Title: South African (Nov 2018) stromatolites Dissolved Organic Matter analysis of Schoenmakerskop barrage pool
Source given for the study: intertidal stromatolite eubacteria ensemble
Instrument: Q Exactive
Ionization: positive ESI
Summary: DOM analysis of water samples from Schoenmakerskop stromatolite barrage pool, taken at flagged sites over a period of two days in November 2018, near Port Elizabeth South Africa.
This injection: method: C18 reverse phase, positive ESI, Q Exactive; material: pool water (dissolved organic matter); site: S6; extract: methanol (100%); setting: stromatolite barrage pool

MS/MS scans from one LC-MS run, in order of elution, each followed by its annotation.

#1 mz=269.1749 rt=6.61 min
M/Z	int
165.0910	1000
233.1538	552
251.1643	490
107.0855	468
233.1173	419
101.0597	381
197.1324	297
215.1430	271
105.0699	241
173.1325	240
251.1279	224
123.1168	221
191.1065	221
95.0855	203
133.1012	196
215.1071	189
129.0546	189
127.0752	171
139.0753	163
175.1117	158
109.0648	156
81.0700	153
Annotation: Ion formula C15H25O4+; adduct and structure open. (p = 0.99)

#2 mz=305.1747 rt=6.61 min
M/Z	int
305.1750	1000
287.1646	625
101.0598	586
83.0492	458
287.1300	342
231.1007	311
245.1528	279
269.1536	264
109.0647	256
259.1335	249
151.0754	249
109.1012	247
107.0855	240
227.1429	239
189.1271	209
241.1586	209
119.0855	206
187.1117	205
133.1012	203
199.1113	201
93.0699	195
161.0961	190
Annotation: Main product ions: 287.1646 C18H23O3+, 269.1536 C18H21O2+, 245.1528 C16H21O2+, 231.1007 C14H15O3+, 101.0598 C5H9O2+, 83.0492 C5H7O+. Ion formula C18H25O4+; adduct and structure open. (p = 1.00)

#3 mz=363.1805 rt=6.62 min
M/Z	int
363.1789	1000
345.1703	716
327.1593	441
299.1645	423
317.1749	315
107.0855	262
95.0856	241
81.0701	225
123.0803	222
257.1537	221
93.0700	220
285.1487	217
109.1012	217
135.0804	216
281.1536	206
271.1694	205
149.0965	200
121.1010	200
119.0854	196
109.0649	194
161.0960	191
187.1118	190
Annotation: Ion formula C20H27O6+; adduct and structure open. (p = 1.00)
